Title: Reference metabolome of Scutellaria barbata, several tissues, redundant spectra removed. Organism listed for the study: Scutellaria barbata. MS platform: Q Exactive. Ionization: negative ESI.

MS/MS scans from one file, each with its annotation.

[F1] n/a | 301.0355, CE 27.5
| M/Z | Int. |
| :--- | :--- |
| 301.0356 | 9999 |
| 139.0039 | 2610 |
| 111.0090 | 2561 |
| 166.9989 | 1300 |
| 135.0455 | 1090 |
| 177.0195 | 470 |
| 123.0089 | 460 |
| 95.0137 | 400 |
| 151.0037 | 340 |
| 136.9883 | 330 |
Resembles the [M-H]- spectrum of Gossypetin (O=c1c(O)c(-c2ccc(O)c(O)c2)oc2c(O)c(O)cc(O)c12, m/z 317.0303); the precursor differs by -O. 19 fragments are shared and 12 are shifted. Formula C15H10O7, [M-H]-. The link is tentative.
Peak assignments: 301.0356 precursor; 111.0090 C5H3O3-; 95.0137 C5H3O2-

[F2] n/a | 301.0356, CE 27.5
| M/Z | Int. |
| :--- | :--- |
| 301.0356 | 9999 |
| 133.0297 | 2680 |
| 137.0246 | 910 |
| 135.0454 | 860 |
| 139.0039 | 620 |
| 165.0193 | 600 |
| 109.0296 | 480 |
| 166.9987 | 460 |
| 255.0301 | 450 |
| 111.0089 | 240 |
Composition C15H9O7-; not identified further.
Peak assignments: 301.0356 precursor; 165.0193 C8H5O4-; 137.0246 C7H5O3-; 133.0297 C8H5O2-; 111.0089 C5H3O3-

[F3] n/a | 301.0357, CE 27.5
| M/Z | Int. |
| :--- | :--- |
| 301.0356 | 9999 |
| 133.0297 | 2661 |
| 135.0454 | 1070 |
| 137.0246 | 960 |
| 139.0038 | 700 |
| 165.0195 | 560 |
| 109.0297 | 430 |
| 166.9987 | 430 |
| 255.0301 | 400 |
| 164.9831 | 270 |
Composition C15H9O7-; not identified further.
Peak assignments: 301.0356 precursor; 165.0195 C8H5O4-; 137.0246 C7H5O3-; 133.0297 C8H5O2-

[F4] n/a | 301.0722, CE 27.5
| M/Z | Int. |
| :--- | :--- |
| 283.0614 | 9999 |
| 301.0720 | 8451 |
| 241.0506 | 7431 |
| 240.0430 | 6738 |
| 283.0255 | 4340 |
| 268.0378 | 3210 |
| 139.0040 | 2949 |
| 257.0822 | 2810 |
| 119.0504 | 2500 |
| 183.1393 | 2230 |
Composition C16H13O6-; not identified further.
Peak assignments: 301.0720 precursor; 283.0614 C16H11O5- (H2O lost); 268.0378 C15H8O5-•; 257.0822 C15H13O4- (CO2 lost); 241.0506 C14H9O4- (C2H4O2 lost); 240.0430 C14H8O4-•; 119.0504 C8H7O-

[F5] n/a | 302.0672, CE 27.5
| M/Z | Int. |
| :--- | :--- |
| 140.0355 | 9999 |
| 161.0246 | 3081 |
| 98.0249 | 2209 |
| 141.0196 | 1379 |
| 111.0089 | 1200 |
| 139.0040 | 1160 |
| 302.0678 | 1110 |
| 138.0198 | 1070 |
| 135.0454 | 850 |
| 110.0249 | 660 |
Composition C15H12NO6-; not identified further.
Peak assignments: 302.0678 precursor; 161.0246 C9H5O3-; 141.0196 C6H5O4-; 140.0355 C6H6NO3-; 138.0198 C6H4NO3-; 135.0454 C8H7O2-; 111.0089 C5H3O3-; 110.0249 C5H4NO2-; 98.0249 C4H4NO2-

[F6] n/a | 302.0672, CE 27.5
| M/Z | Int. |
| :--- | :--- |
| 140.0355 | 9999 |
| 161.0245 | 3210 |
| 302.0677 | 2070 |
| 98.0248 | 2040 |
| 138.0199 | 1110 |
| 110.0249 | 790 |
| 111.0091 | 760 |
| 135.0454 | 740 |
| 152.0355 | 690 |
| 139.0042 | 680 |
Composition C15H12NO6-; not identified further.
Peak assignments: 302.0677 precursor; 161.0245 C9H5O3-; 152.0355 C7H6NO3-; 140.0355 C6H6NO3-; 138.0199 C6H4NO3-; 135.0454 C8H7O2-; 111.0091 C5H3O3-; 110.0249 C5H4NO2-; 98.0248 C4H4NO2-

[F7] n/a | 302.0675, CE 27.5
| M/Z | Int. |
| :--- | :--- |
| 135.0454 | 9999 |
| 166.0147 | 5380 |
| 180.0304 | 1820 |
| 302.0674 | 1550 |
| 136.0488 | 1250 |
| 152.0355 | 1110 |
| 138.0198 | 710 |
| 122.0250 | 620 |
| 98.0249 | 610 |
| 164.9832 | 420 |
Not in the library, but it fragments like Blumeatin (COc1cc(O)c2c(c1)OC(c1cc(O)cc(O)c1)CC2=O) offset by +0.9952 = +N -CH. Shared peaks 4, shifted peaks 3. That gives C15H13NO6 ([M-H]-). Treat the relationship as a lead only.
Peak assignments: 302.0674 precursor; 166.0147 C7H4NO4-; 135.0454 C8H7O2-; 122.0250 C6H4NO2-; 98.0249 C4H4NO2-

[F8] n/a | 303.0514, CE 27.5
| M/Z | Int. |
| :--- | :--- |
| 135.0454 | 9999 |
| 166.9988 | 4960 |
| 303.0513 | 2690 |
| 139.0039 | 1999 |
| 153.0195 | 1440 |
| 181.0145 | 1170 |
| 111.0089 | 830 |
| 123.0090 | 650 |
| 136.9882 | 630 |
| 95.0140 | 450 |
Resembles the [M-H]- spectrum of 6,7,3',4'-Tetrahydroxyflavanone (O=C1CC(c2ccc(O)c(O)c2)Oc2cc(O)c(O)cc21, m/z 287.0561); the precursor differs by +O. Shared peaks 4, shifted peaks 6. So [M-H]- of C15H12O7. Most simply an extra oxygen (hydroxylated or oxidized form), position undetermined. Treat the relationship as a lead only.
Peak assignments: 303.0513 precursor; 181.0145 C8H5O5-; 135.0454 C8H7O2-; 111.0089 C5H3O3-

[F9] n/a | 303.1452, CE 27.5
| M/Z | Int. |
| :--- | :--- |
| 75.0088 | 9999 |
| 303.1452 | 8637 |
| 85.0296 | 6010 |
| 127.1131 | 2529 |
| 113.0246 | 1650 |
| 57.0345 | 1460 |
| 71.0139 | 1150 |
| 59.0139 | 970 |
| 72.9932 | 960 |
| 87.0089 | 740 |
C14H23O7-; most likely C14H24O7 as [M-H]-. No structure assigned.
Peak assignments: 303.1452 precursor; 127.1131 C8H15O-; 113.0246 C5H5O3-; 87.0089 C3H3O3-; 85.0296 C4H5O2-; 75.0088 C2H3O3-; 72.9932 C2HO3-; 71.0139 C3H3O2-; 59.0139 C2H3O2-; 57.0345 C3H5O-

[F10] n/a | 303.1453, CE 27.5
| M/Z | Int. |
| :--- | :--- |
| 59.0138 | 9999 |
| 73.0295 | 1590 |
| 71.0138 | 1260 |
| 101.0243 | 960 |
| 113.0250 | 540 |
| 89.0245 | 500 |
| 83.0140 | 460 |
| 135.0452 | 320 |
C14H23O7-; most likely C14H24O7 as [M-H]-. No structure assigned. Class: Fatty Acyls.
Possible structures for C14H24O7 [M-H]- (probability): CCC=CCCOC1OC(COC(C)=O)C(O)C(O)C1O (in silico) 0.15; other 0.85
Peak assignments: 113.0250 C5H5O3-; 101.0243 C4H5O3-; 89.0245 C3H5O3-; 83.0140 C4H3O2-; 73.0295 C3H5O2-; 71.0138 C3H3O2-; 59.0138 C2H3O2-

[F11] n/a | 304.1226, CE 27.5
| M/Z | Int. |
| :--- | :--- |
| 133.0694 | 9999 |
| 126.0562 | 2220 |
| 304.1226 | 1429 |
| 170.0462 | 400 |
Formula only (level 4): C13H23NO5S, [M-H]-.
Peak assignments: 304.1226 precursor; 170.0462 C7H8NO4-; 133.0694 C6H13OS-; 126.0562 C6H8NO2-

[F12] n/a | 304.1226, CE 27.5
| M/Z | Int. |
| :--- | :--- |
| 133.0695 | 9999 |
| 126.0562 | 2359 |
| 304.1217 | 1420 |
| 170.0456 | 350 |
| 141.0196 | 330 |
Level 4: C13H23NO5S | [M-H]-.
Peak assignments: 304.1217 precursor; 133.0695 C6H13OS-; 126.0562 C6H8NO2-

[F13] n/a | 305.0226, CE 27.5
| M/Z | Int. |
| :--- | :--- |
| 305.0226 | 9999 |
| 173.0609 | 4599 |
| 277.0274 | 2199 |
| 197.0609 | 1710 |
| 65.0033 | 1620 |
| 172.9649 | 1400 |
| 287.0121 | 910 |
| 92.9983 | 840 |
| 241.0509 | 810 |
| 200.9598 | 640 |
Composition C15H10ClO5-; not identified further.
Peak assignments: 305.0226 precursor; 287.0121 C15H8ClO4- (H2O lost); 277.0274 C14H10ClO4- (CO lost); 241.0509 C14H9O4- (CHClO lost); 197.0609 C13H9O2-; 173.0609 C11H9O2-; 65.0033 C4HO-

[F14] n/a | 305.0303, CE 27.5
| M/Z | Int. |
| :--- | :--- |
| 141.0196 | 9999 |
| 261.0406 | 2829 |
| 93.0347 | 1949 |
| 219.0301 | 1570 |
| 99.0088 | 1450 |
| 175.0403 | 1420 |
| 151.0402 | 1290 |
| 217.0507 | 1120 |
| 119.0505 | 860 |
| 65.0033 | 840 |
C14H9O8-; most likely C14H10O8 as [M-H]-. No structure assigned.
Peak assignments: 261.0406 C13H9O6- (CO2 lost); 219.0301 C11H7O5- (C3H2O3 lost); 217.0507 C12H9O4- (C2O4 lost); 175.0403 C10H7O3-; 141.0196 C6H5O4-; 99.0088 C4H3O3-; 93.0347 C6H5O-; 65.0033 C4HO-

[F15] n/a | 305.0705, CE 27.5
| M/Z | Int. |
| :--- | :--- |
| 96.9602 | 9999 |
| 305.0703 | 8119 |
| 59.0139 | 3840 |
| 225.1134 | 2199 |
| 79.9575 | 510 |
Composition C12H17O7S-; not identified further.
Peak assignments: 305.0703 precursor; 225.1134 C12H17O4- (SO3 lost); 96.9602 HO4S-; 59.0139 C2H3O2-

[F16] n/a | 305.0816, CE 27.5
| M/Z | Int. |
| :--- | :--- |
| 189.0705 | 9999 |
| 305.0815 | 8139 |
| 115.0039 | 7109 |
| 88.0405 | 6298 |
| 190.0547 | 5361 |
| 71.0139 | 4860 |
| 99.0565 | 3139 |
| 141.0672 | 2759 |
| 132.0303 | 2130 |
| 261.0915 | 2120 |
C11H17N2O6S-; most likely C11H18N2O6S as [M-H]-. No structure assigned. Class: Carboxylic acids and derivatives.
Possible structures for C11H18N2O6S [M-H]- (probability): CSCCC(NC(C)=O)C(=O)NC(CC(=O)O)C(=O)O (in silico) 0.22; other 0.78
Peak assignments: 305.0815 precursor; 261.0915 C10H17N2O4S- (CO2 lost); 190.0547 C7H12NO3S-; 189.0705 C7H13N2O2S-; 141.0672 C6H9N2O2-; 132.0303 C4H6NO4-; 115.0039 C4H3O4-; 99.0565 C4H7N2O-; 88.0405 C3H6NO2-; 71.0139 C3H3O2-

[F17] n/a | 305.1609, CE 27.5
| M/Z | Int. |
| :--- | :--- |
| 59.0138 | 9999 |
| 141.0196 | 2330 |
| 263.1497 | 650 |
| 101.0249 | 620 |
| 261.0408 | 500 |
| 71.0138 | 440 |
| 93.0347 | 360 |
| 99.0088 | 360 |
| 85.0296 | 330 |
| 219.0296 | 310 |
C14H25O7-; most likely C14H26O7 as [M-H]-. No structure assigned. Class: Fatty Acyls.
Peak assignments: 263.1497 C12H23O6- (C2H2O lost); 141.0196 C6H5O4-; 101.0249 C4H5O3-; 71.0138 C3H3O2-; 59.0138 C2H3O2-

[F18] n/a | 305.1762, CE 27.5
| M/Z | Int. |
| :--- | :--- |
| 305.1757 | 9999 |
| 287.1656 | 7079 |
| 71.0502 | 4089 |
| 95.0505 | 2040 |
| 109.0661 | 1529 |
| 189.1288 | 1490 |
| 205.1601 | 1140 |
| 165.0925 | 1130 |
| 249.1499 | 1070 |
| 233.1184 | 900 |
C18H25O4-; most likely C18H26O4 as [M-H]-. No structure assigned.
Possible structures for C18H26O4 [M-H]- (probability): CCC(O)C=CC1C(=O)C=CC1CC=CCCCCC(=O)O 0.09; CCC(=O)C=CC1=C(CCCCCCCC(=O)O)C(=O)CC1 (in silico) 0.05; other 0.86
Peak assignments: 305.1757 precursor; 287.1656 C18H23O3- (H2O lost); 249.1499 C15H21O3- (C3H4O lost); 233.1184 C14H17O3- (C4H8O lost); 205.1601 C14H21O-; 189.1288 C13H17O-; 165.0925 C10H13O2-; 109.0661 C7H9O-; 95.0505 C6H7O-; 71.0502 C4H7O-

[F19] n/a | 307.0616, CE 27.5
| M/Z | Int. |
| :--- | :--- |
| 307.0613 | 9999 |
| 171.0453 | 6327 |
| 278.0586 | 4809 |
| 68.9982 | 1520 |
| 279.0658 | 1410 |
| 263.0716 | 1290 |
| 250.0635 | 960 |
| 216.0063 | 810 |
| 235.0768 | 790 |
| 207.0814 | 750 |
C18H11O5-; most likely C18H12O5 as [M-H]-. No structure assigned.
Peak assignments: 307.0613 precursor; 279.0658 C17H11O4- (CO lost); 278.0586 C17H10O4-•; 263.0716 C17H11O3- (CO2 lost); 250.0635 C16H10O3-•; 235.0768 C16H11O2- (C2O3 lost); 207.0814 C15H11O- (C3O4 lost); 171.0453 C11H7O2-; 68.9982 C3HO2-

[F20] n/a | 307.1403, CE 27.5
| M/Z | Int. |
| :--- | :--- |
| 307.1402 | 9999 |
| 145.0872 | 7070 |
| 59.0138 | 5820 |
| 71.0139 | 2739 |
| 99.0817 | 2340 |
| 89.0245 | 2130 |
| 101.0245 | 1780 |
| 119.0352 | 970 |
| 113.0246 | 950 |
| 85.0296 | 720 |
Composition C13H23O8-; not identified further. Class: Fatty Acyls.
Peak assignments: 307.1402 precursor; 145.0872 C7H13O3-; 119.0352 C4H7O4-; 113.0246 C5H5O3-; 101.0245 C4H5O3-; 99.0817 C6H11O-; 89.0245 C3H5O3-; 85.0296 C4H5O2-; 71.0139 C3H3O2-; 59.0138 C2H3O2-
